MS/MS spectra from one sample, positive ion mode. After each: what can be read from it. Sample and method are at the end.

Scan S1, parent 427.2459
111.0808 [12][C7H11O+] 119.0858 [10][C9H11+] 121.1016 [13][C9H13+] 133.1013 [16][C10H13+] 147.1173 [12][C11H15+]
159.1170 [9][C12H15+] 163.1123 [15][C11H15O+] 175.1486 [10][C13H19+] 183.1171 [9][C14H15+] 229.1595 [9][C16H21O+]
267.2113 [13][C20H27+] 285.2216 [30][C20H29O+] 307.2035 [71][C20H28NaO+] 367.2245 [100][C22H32NaO3+ (loss of C2H4O2)]
Interpretation: Ion C24H36NaO5+, likely [M+Na]+ of C24H36O5; structure open. Elutes at 459 s.

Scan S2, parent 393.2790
81.0706 [59][C6H9+] 93.0705 [83][C7H9+] 95.0499 [50][C6H7O+] 95.0862 [57][C7H11+] 105.0704 [74][C8H9+]
107.0861 [76][C8H11+] 109.1018 [42][C8H13+] 119.0860 [100][C9H11+] 121.1013 [49][C9H13+] 131.0858 [39][C10H11+]
133.1014 [60][C10H13+] 145.1014 [91][C11H13+] 157.1015 [65][C12H13+] 159.1168 [80][C12H15+]
Interpretation: Ion C27H37O2+, likely [M+H]+ of C27H36O2; structure open. Likely class: Prenol lipids. Elutes at 462 s.
Chance of each structure for C27H36O2 [M+H]+: 3-hydroxy-10'-apo-alpha-carotenal, CC(C=CC=O)=CC=CC=C(C)C=CC=C(C)C=CC1C(C)=CC(O)CC1(C)C, p=0.37; none of these, p=0.63

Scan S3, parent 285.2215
80.9485 [15] 129.0699 [10][C10H9+] 131.0858 [16][C10H11+] 145.1013 [13][C11H13+] 159.1171 [13][C12H15+]
169.1016 [9][C13H13+] 173.1334 [10][C13H17+] 183.1172 [9][C14H15+] 185.1328 [9][C14H17+] 197.1322 [9]
201.1644 [19][C15H21+ (loss of C5H8O)] 241.1954 [10][C18H25+ (loss of C2H4O)] 267.2111 [61][C20H27+ (loss of H2O)] 285.2215 [100][precursor]
Interpretation: Ion formula C20H29O+; adduct and structure open. Elutes at 467 s.

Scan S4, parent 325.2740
79.0548 [16][C6H7+] 81.0705 [77][C6H9+] 83.0863 [30][C6H11+] 93.0705 [32][C7H9+] 95.0861 [98][C7H11+]
97.0653 [15][C6H9O+] 107.0862 [21][C8H11+] 109.1017 [53][C8H13+] 121.1015 [27][C9H13+] 123.1172 [23][C9H15+]
135.1170 [26][C10H15+] 153.1276 [27][C10H17O+] 279.2691 [18] 307.2632 [100][C20H35O2+ (loss of H2O)]
Interpretation: Level 3: related to FA 20:2, with +O (+15.9949 Da). Likely C20H36O3, observed as [M+H]+. Likely change: an extra oxygen (hydroxylated or oxidized form). Treat the relationship as a lead only. Elutes at 474 s.

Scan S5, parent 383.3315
81.0705 [44][C6H9+] 95.0860 [52][C7H11+] 107.0863 [30][C8H11+] 109.1016 [56][C8H13+] 121.1013 [28][C9H13+]
123.1170 [30][C9H15+] 133.1014 [63][C10H13+] 145.1013 [37][C11H13+] 149.1328 [38][C11H17+] 151.1120 [33][C10H15O+]
157.1010 [30][C12H13+] 159.1169 [45][C12H15+] 365.3205 [100][C27H41+ (loss of H2O)] 383.3310 [86][precursor]
Interpretation: Ion formula C27H43O+; adduct and structure open. Elutes at 483 s.

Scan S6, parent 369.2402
93.0706 [8][C7H9+] 107.0860 [8][C8H11+] 119.0860 [7][C9H11+] 135.1170 [9][C10H15+] 145.1017 [6][C11H13+]
147.1171 [9][C11H15+] 161.1331 [8][C12H17+] 175.1488 [7][C13H19+] 185.1339 [6][C14H17+] 309.2191 [100][C20H30NaO+ (loss of C2H4O2)]
309.2526 [6] 310.0042 [6] 324.3270 [14] 369.2383 [25][precursor]
Interpretation: Ion C22H34NaO3+, likely [M+Na]+ of C22H34O3; structure open. Elutes at 491 s.

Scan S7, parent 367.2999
95.0863 [22][C7H11+] 105.0703 [12][C8H9+] 107.0859 [28][C8H11+] 109.1016 [19][C8H13+] 119.0860 [15][C9H11+]
133.1016 [14][C10H13+] 147.1171 [14][C11H15+] 149.1330 [12][C11H17+] 161.1328 [24][C12H17+] 163.1488 [15][C12H19+]
175.1488 [16][C13H19+] 187.1488 [22][C14H19+] 349.2893 [43][C26H37+ (loss of H2O)] 367.2999 [100][precursor]
Interpretation: Ion formula C26H39O+; adduct and structure open. Elutes at 502 s.

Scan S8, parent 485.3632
81.0705 [28][C6H9+] 95.0861 [45][C7H11+] 109.1016 [33][C8H13+] 119.0859 [29][C9H11+] 145.1014 [43][C11H13+]
157.1013 [30][C12H13+] 159.1168 [30][C12H15+] 171.1170 [53][C13H15+] 185.1329 [29][C14H17+] 199.1484 [45][C15H19+]
231.1385 [26][C15H19O2+] 309.2579 [49][C23H33+] 369.2794 [30][C25H37O2+] 485.3629 [100][precursor]
Interpretation: Ion formula C31H49O4+; adduct and structure open. Elutes at 536 s.

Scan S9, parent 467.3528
83.0498 [100][C5H7O+] 107.0861 [16][C8H11+] 109.1017 [19][C8H13+] 119.0861 [16][C9H11+] 121.1015 [48][C9H13+]
133.1015 [23][C10H13+] 135.1168 [19][C10H15+] 145.1013 [17][C11H13+] 147.1169 [29][C11H15+] 159.1169 [14][C12H15+]
161.1326 [20][C12H17+] 173.1324 [16][C13H17+] 201.1641 [16][C15H21+] 369.2791 [49][C25H37O2+ (loss of C6H10O)]
Interpretation: Ion formula C31H47O3+; adduct and structure open. Elutes at 536 s.

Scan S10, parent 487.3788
107.0861 [23][C8H11+] 119.0859 [27][C9H11+] 121.1015 [57][C9H13+] 133.1015 [29][C10H13+] 135.1170 [47][C10H15+]
147.1169 [31][C11H15+] 173.1331 [39][C13H17+] 175.1483 [100][C13H19+] 201.1641 [23][C15H21+] 235.1697 [46][C15H23O2+]
369.2795 [23][C25H37O2+] 409.3463 [25] 437.3412 [25] 455.3530 [21][C30H47O3+ (loss of CH4O)]
Interpretation: Ion formula C31H51O4+; adduct and structure open. Elutes at 559 s.

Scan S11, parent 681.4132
109.1018 [5][C8H13+] 133.1013 [2][C10H13+] 149.0955 [2] 209.1342 [2][C16H17+] 310.0335 [2]
435.2526 [2][C26H36NaO4+] 449.2819 [5][C31H38NaO+] 467.2953 [3] 509.3027 [2][C33H42NaO3+] 527.3139 [12][C33H44NaO4+]
603.3832 [12] 621.3901 [4] 663.4020 [3][C42H56NaO5+ (loss of H2O)] 681.4127 [100][precursor]
Interpretation: Ion C42H58NaO6+, likely [M+Na]+ of C42H58O6; structure open. Likely class: Prenol lipids. Elutes at 562 s.
Chance of each structure for C42H58O6 [M+Na]+: Fucoxanthin, CC(=O)OC1CC(C)(C)C(=C=CC(C)=CC=CC(C)=CC=CC=C(C)C=CC=C(C)C(=O)CC23OC2(C)CC(O)CC3(C)C)C(C)(O)C1, p=0.30; none of these, p=0.70

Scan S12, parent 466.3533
81.0705 [6][C6H9+] 83.0862 [5][C6H11+] 91.0549 [6][C7H7+] 93.0705 [7][C7H9+] 95.0860 [7][C7H11+]
97.1016 [5][C7H13+] 116.0710 [10][C5H10NO2+] 121.1015 [6][C9H13+] 133.1016 [6][C10H13+] 158.0814 [16][C7H12NO3+]
176.0921 [9][C7H14NO4+] 291.2684 [7][C20H35O+] 364.3212 [22][C23H42NO2+] 406.3321 [100][C25H44NO3+ (loss of C2H4O2)]
Interpretation: Ion formula C27H48NO5+; adduct and structure open. Elutes at 620 s.

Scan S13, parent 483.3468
83.0498 [100][C5H7O+] 109.1020 [14][C8H13+] 121.1018 [39][C9H13+] 135.1178 [16][C10H15+] 145.1024 [16][C11H13+]
147.1169 [29][C11H15+] 159.1168 [33][C12H15+] 161.1329 [20][C12H17+] 169.1024 [16][C13H13+] 185.1323 [20][C14H17+]
199.1491 [17][C15H19+] 307.2425 [34][C23H31+] 367.2642 [35][C25H35O2+] 385.2729 [25]
Interpretation: Ion formula C31H47O4+; adduct and structure open. Elutes at 797 s.

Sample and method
Organism or sample type: Stachytarpheta cayennensis
Acquired on: Q Exactive
Material: plant
Latitude and longitude as deposited: 21.64 N, 158.07 W
Extract: methanol-water (4:1)
Method: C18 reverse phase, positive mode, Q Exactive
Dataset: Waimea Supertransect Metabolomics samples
